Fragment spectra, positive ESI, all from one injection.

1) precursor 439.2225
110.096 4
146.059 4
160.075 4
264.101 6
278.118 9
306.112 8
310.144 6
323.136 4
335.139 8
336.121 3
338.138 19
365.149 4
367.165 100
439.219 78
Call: Unknown. Elutes at 5.5 min.

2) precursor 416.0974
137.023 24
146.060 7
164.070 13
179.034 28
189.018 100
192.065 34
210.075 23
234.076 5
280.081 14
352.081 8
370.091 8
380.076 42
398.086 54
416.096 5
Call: Composition C20H18NO9+; not identified further. Confidence 0.99. Elutes at 5.6 min.
Peak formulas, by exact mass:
  416.096: precursor
  398.086: C20H16NO8+ loss of H2O
  380.076: C20H14NO7+ loss of 2 H2O
  370.091: C19H16NO7+ loss of CH2O2
  352.081: C19H14NO6+ loss of CH2O2 + H2O
  280.081: C13H14NO6+ loss of C7H4O3
  234.076: C12H12NO4+ loss of C8H6O5
  210.075: C10H12NO4+
  192.065: C10H10NO3+
  179.034: C9H7O4+
  164.070: C9H10NO2+
  146.060: C9H8NO+
  137.023: C7H5O3+

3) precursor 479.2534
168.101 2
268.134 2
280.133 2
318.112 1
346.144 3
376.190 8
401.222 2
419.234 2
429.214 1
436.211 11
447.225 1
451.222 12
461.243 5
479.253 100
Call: Best ion formula, uncertain: C28H35N2O5+. Confidence 0.74. Elutes at 5.6 min.
Peak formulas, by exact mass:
  479.253: precursor
  461.243: C28H33N2O4+ loss of H2O
  451.222: C26H31N2O5+ loss of C2H4
  436.211: C26H30NO5+ loss of C2H5N
  401.222: C26H29N2O2+ loss of C2H6O3
  376.190: C24H26NO3+ loss of C4H9NO2
  346.144: C22H20NO3+ loss of C6H15NO2
  318.112: C20H16NO3+ loss of C8H19NO2
  280.133: C18H18NO2+ loss of C10H17NO3
  168.101: C9H14NO2+

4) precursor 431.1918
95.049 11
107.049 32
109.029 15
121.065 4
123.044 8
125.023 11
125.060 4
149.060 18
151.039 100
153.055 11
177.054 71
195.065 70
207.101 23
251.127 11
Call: C20H31O10+; most likely C20H30O10 as [M+H]+. No structure assigned. Confidence 0.96. Elutes at 5.7 min.
Peak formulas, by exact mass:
  251.127: C14H19O4+ loss of C6H12O6
  207.101: C12H15O3+
  195.065: C10H11O4+
  177.054: C10H9O3+
  153.055: C8H9O3+
  151.039: C8H7O3+
  149.060: C9H9O2+
  125.023: C6H5O3+
  123.044: C7H7O2+
  109.029: C6H5O2+
  107.049: C7H7O+
  95.049: C6H7O+
Ranked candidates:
  C=CC1C(OC2OC(CO)C(O)C(O)C2O)OC=C(C(=O)OCCCC)C1CC=O as [M+H]+, p=0.48
  C=CC1C(OC2OC(CO)C(O)C(O)C2O)OC=C2C(=O)OC(OCCCC)CC21 as [M+H]+, p=0.13
  C=CC1C(OC2OC(CO)C(O)C(O)C2O)OC=C(C(=O)OCCCC)C1CC(O)O as [M+H-H2O]+, p=0.08
  not listed, p=0.31

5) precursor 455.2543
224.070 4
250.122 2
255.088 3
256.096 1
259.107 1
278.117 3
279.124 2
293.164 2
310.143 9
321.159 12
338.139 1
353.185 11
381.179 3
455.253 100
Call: C26H35N2O5+; most likely C26H34N2O5 as [M+H]+. No structure assigned. Confidence 0.94. Elutes at 5.8 min.
Peak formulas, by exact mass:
  455.253: precursor
  381.179: C22H25N2O4+ loss of C4H10O
  353.185: C21H25N2O3+ loss of C5H10O2
  338.139: C20H20NO4+ loss of C6H15NO
  321.159: C20H21N2O2+ loss of C6H14O3
  310.143: C19H20NO3+ loss of C7H15NO2
  293.164: C19H21N2O+ loss of C7H14O4
  279.124: C18H17NO2+•
  278.117: C18H16NO2+ loss of C8H19NO3
  259.107: C14H15N2O3+ loss of C12H20O2
  256.096: C15H14NO3+ loss of C11H21NO2
  255.088: C15H13NO3+•
  250.122: C17H16NO+
  224.070: C14H10NO2+

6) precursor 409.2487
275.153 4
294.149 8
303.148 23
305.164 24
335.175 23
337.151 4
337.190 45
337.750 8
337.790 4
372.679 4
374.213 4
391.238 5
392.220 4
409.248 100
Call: Composition C25H33N2O3+; not identified further. Confidence 0.95. Elutes at 5.8 min.
Peak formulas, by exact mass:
  409.248: precursor
  391.238: C25H31N2O2+ loss of H2O
  337.190: C21H25N2O2+ loss of C4H8O
  335.175: C21H23N2O2+ loss of C4H10O
  305.164: C20H21N2O+ loss of C5H12O2
  294.149: C19H20NO2+ loss of C6H13NO
  275.153: C19H19N2+ loss of C6H14O3

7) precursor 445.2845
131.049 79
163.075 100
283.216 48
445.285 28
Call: The ion is best explained as C29H37N2O2+. Elutes at 5.9 min.
Peak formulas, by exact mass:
  445.285: precursor
  283.216: C19H27N2+ loss of C10H10O2
  163.075: C10H11O2+
  131.049: C9H7O+

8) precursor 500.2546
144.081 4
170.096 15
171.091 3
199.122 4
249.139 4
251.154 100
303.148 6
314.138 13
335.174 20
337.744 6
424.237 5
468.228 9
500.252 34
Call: Composition C30H34N3O4+; not identified further. Confidence 0.97. Elutes at 6.0 min.
Peak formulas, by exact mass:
  500.252: precursor
  468.228: C29H30N3O3+ loss of CH4O
  424.237: C28H30N3O+ loss of C2H4O3
  335.174: C21H23N2O2+ loss of C9H11NO2
  314.138: C18H20NO4+ loss of C12H14N2
  251.154: C17H19N2+
  170.096: C12H12N+
  144.081: C10H10N+

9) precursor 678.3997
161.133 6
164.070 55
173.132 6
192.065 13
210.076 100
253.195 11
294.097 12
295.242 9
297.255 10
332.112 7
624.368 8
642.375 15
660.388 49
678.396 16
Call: Best ion formula, uncertain: C40H56NO8+. Confidence 0.77. Elutes at 6.2 min.
Peak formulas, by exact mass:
  678.396: precursor
  660.388: C40H54NO7+ loss of H2O
  624.368: C40H50NO5+ loss of 3 H2O
  332.112: C17H18NO6+
  295.242: C22H31+
  294.097: C14H16NO6+
  253.195: C19H25+
  210.076: C10H12NO4+
  192.065: C10H10NO3+
  173.132: C13H17+
  164.070: C9H10NO2+
  161.133: C12H17+

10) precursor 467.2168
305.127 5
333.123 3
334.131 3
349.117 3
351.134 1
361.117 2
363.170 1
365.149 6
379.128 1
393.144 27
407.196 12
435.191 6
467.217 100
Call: Formula only (level 4): C26H30N2O6, [M+H]+. Elutes at 6.3 min.
Peak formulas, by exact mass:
  467.217: precursor
  435.191: C25H27N2O5+ loss of CH4O
  407.196: C24H27N2O4+ loss of C2H4O2
  393.144: C22H21N2O5+ loss of C4H10O
  379.128: C21H19N2O5+ loss of C5H12O
  365.149: C21H21N2O4+ loss of C5H10O2
  351.134: C20H19N2O4+ loss of C6H12O2
  349.117: C20H17N2O4+ loss of C6H14O2
  334.131: C20H18N2O3+•
  333.123: C20H17N2O3+ loss of C6H14O3
  305.127: C19H17N2O2+ loss of C7H14O4

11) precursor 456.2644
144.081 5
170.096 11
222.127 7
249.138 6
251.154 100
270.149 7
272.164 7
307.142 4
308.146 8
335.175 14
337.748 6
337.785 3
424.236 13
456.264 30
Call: Composition C29H34N3O2+; not identified further. Confidence 0.96. Elutes at 6.5 min.
Peak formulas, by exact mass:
  456.264: precursor
  335.175: C21H23N2O2+ loss of C8H11N
  272.164: C17H22NO2+ loss of C12H12N2
  270.149: C17H20NO2+ loss of C12H14N2
  251.154: C17H19N2+
  249.138: C17H17N2+
  222.127: C16H16N+
  170.096: C12H12N+
  144.081: C10H10N+

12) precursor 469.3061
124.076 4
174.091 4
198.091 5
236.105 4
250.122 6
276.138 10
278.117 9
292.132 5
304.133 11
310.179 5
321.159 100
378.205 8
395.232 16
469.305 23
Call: Unassigned. Elutes at 6.9 min.

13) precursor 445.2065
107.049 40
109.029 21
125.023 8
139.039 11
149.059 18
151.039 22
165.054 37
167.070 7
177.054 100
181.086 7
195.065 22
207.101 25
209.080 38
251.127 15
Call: Composition C21H33O10+; not identified further. Confidence 1.00. Elutes at 7.3 min.
Peak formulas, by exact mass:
  251.127: C14H19O4+ loss of C7H14O6
  209.080: C11H13O4+
  207.101: C12H15O3+
  195.065: C10H11O4+
  181.086: C10H13O3+
  177.054: C10H9O3+
  167.070: C9H11O3+
  165.054: C9H9O3+
  151.039: C8H7O3+
  149.059: C9H9O2+
  139.039: C7H7O3+
  125.023: C6H5O3+
  109.029: C6H5O2+
  107.049: C7H7O+

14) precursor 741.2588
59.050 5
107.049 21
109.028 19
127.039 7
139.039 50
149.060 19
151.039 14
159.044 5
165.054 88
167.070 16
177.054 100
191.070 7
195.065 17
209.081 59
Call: Best ion formula, uncertain: C34H45O18+. Confidence 0.81. Elutes at 7.3 min.
Peak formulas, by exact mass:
  209.081: C11H13O4+
  195.065: C10H11O4+
  191.070: C11H11O3+
  177.054: C10H9O3+
  167.070: C9H11O3+
  165.054: C9H9O3+
  159.044: C10H7O2+
  151.039: C8H7O3+
  149.060: C9H9O2+
  139.039: C7H7O3+
  127.039: C6H7O3+
  109.028: C6H5O2+
  107.049: C7H7O+
  59.050: C3H7O+

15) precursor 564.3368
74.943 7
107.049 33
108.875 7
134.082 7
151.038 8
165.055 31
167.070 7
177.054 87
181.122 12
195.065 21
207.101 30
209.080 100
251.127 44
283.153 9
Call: C27H50NO11+; most likely C27H46O11 as [M+NH4]+. No structure assigned. Confidence 0.95. Elutes at 7.3 min.
Peak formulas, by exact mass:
  283.153: C15H23O5+
  251.127: C14H19O4+
  209.080: C11H13O4+
  207.101: C12H15O3+
  195.065: C10H11O4+
  181.122: C11H17O2+
  177.054: C10H9O3+
  167.070: C9H11O3+
  165.055: C9H9O3+
  151.038: C8H7O3+
  107.049: C7H7O+
Ranked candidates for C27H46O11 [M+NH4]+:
  C=CC1C(OC2OC(CO)C(O)C(O)C2O)OC=C(C(=O)OC)C1CC(OCCCC)OCCCCCC (in silico), p=0.13
  not listed, p=0.87

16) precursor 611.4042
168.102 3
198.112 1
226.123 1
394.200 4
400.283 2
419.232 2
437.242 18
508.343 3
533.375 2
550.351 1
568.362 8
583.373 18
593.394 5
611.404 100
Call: Best ion formula, uncertain: C36H55N2O6+. Confidence 0.78. Elutes at 7.3 min.
Peak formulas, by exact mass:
  611.404: precursor
  593.394: C36H53N2O5+ loss of H2O
  583.373: C34H51N2O6+ loss of C2H4
  568.362: C34H50NO6+ loss of C2H5N
  550.351: C34H48NO5+ loss of C2H7NO
  533.375: C34H49N2O3+ loss of C2H6O3
  508.343: C35H44N2O+•
  437.242: C26H33N2O4+ loss of C10H22O2
  400.283: C25H38NO3+
  394.200: C24H28NO4+
  226.123: C15H16NO+
  198.112: C10H16NO3+
  168.102: C9H14NO2+

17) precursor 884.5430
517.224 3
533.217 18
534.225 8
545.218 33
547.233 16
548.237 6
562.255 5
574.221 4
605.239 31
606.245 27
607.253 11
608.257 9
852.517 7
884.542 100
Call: Unassigned. Elutes at 7.7 min.

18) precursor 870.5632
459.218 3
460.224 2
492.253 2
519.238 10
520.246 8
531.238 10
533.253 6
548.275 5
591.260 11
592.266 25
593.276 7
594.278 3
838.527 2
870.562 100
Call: Unknown. Elutes at 7.8 min.

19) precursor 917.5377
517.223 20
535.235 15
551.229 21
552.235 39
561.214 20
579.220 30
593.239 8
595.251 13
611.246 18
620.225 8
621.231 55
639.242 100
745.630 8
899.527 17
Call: No confident match or formula. Elutes at 7.8 min.

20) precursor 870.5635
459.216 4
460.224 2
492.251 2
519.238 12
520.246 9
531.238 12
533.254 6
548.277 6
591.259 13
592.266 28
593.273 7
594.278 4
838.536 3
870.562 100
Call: Unassigned. Elutes at 8.1 min.

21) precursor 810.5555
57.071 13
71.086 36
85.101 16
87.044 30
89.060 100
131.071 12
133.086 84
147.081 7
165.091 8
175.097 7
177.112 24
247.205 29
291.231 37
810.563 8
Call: C41H80NO14+; most likely C41H76O14 as [M+NH4]+. No structure assigned. Class: Phenol ethers. Confidence 0.93. Elutes at 8.4 min.
Peak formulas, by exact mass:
  810.563: precursor
  291.231: C19H31O2+
  247.205: C17H27O+
  177.112: C8H17O4+
  175.097: C8H15O4+
  165.091: C10H13O2+
  147.081: C10H11O+
  133.086: C6H13O3+
  131.071: C6H11O3+
  89.060: C4H9O2+
  87.044: C4H7O2+
  85.101: C6H13+
  71.086: C5H11+
  57.071: C4H9+
Ranked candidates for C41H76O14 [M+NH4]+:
  CCCCCCCCCc1ccc(OCCOCCOCCOCCOCCOCCOCCOCCOCCOCCOCCOCCOCCO)cc1, p=0.46
  CCCCCCC(C)(C)c1ccc(OCCOCCOCCOCCOCCOCCOCCOCCOCCOCCOCCOCCOCCO)cc1, p=0.07
  CCC(C)CCC(CC)c1ccc(OCCOCCOCCOCCOCCOCCOCCOCCOCCOCCOCCOCCOCCO)cc1, p=0.05
  CCCCCC(C)(CC)c1ccc(OCCOCCOCCOCCOCCOCCOCCOCCOCCOCCOCCOCCOCCO)cc1, p=0.04
  not listed, p=0.38

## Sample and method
Organism or sample type: Hedera canariensis
Instrument: Orbitrap Fusion
Study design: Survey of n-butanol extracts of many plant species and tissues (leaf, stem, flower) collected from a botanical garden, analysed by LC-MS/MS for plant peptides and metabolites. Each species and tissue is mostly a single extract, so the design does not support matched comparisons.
Setting: botanical garden, adult live plants
Material: stem
Study: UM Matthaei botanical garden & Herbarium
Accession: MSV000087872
